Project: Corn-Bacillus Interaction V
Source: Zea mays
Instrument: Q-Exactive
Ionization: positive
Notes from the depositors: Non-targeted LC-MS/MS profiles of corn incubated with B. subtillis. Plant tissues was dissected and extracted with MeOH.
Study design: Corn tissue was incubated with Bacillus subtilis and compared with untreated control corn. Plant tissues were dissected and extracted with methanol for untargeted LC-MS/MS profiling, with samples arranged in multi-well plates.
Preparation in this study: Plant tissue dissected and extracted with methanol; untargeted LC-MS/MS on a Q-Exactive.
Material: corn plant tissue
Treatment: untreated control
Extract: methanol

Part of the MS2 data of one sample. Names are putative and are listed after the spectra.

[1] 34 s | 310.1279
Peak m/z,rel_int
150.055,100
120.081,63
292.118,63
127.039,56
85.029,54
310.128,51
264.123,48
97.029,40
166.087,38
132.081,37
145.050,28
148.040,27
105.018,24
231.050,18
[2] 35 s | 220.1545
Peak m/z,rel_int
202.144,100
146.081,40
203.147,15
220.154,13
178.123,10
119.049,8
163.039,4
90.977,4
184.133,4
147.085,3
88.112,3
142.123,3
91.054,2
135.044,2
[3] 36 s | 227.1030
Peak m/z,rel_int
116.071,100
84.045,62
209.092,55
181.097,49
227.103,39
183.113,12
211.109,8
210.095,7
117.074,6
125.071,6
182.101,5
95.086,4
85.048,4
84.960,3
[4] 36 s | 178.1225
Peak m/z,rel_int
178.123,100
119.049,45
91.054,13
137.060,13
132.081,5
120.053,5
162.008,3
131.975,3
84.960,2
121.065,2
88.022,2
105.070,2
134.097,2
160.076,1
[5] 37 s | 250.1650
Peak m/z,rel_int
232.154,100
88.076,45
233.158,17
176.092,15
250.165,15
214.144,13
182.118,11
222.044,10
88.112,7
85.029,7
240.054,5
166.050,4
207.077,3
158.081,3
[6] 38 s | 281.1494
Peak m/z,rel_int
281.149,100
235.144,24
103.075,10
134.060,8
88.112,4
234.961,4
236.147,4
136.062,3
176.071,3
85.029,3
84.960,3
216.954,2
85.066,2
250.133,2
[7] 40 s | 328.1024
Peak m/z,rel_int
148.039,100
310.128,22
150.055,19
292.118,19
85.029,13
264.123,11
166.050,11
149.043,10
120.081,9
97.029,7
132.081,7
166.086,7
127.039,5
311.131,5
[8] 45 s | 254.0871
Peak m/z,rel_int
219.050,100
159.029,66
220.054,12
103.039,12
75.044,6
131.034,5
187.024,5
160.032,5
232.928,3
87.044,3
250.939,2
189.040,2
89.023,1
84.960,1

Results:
1 (310.1279): Ion formula probably C15H20NO6+. Confidence 0.79.
Assigned peaks: 310.128 precursor | 292.118 C15H18NO5+ (loss of H2O) | 264.123 C14H18NO4+ (loss of CH2O2) | 166.087 C9H12NO2+ | 150.055 C8H8NO2+ | 148.040 C8H6NO2+ | 145.050 C6H9O4+ | 132.081 C9H10N+ | 127.039 C6H7O3+ | 120.081 C8H10N+ | 105.018 C3H5O4+ | 97.029 C5H5O2+ | 85.029 C4H5O2+
2 (220.1545): C10H22NO4+; most likely C10H21NO4 as [M+H]+. No structure assigned.
Assigned peaks: 220.154 precursor | 202.144 C10H20NO3+ (loss of H2O) | 146.081 C6H12NO3+ (loss of C4H10O) | 119.049 C8H7O+
3 (227.1030): Tentative: PyroGlu-Pro (C10H14N2O4, [M+H]+), O=C1CCC(C(=O)N2CCCC2C(=O)O)N1, or a close isomer.
Assigned peaks: 227.103 precursor | 209.092 C10H13N2O3+ (loss of H2O) | 183.113 C9H15N2O2+ (loss of CO2) | 181.097 C9H13N2O2+ (loss of CH2O2) | 116.071 C5H10NO2+ | 84.045 C4H6NO+
4 (178.1225): Composition C11H16NO+; not identified further. Confidence 1.00.
Chance of each structure for C11H16NO [M]+: trimethyl(phenacyl)azanium, C[N+](C)(C)CC(=O)c1ccccc1 (15%) | (2-formylphenyl)methyl-trimethylazanium, C[N+](C)(C)Cc1ccccc1C=O (5%) | none of these (80%)
Assigned peaks: 178.123 precursor | 132.081 C9H10N+ (loss of C2H6O) | 121.065 C8H9O+ (loss of C3H7N) | 119.049 C8H7O+ (loss of C3H9N) | 91.054 C7H7+ (loss of C4H9NO)
5 (250.1650): C11H24NO5+; most likely C11H23NO5 as [M+H]+. No structure assigned.
Chance of each structure for C11H23NO5 [M+H]+: 3-[butyl(methyl)amino]-6-(hydroxymethyl)oxane-2,4,5-triol, CCCCN(C)C1C(O)OC(CO)C(O)C1O (15%) | none of these (85%)
Assigned peaks: 250.165 precursor | 232.154 C11H22NO4+ (loss of H2O) | 214.144 C11H20NO3+ (loss of 2 H2O) | 182.118 C10H16NO2+ (loss of CH8O3) | 176.092 C7H14NO4+ (loss of C4H10O) | 88.112 C5H14N+ | 88.076 C4H10NO+ | 85.029 C4H5O2+
6 (281.1494): Ion formula probably C14H21N2O4+.
Assigned peaks: 281.149 precursor | 235.144 C13H19N2O2+ (loss of CH2O2) | 176.071 C10H10NO2+ | 134.060 C8H8NO+ | 103.075 C5H11O2+ | 88.112 C5H14N+ | 85.066 C5H9O+ | 85.029 C4H5O2+
7 (328.1024): C14H18NO8+; most likely C14H17NO8 as [M+H]+. No structure assigned.
Assigned peaks: 166.086 C9H12NO2+ | 166.050 C8H8NO3+ | 150.055 C8H8NO2+ | 148.039 C8H6NO2+ | 132.081 C9H10N+ | 127.039 C6H7O3+ | 120.081 C8H10N+ | 97.029 C5H5O2+ | 85.029 C4H5O2+
8 (254.0871): C8H16NO8+; most likely C8H12O8 as [M+NH4]+. No structure assigned.
Chance of each structure for C8H12O8 [M+NH4]+: COC(=O)C(O)C(O)(C(=O)OC)C(=O)OC (in silico) (13%) | COC(=O)C(O)C(O)(CC(=O)O)C(=O)OC (9%) | none of these (78%)
Assigned peaks: 219.050 C8H11O7+ (loss of H2O + NH3) | 187.024 C7H7O6+ (loss of CH9NO2) | 159.029 C6H7O5+ (loss of C2H9NO3) | 131.034 C5H7O4+ | 103.039 C4H7O3+ | 75.044 C3H7O2+
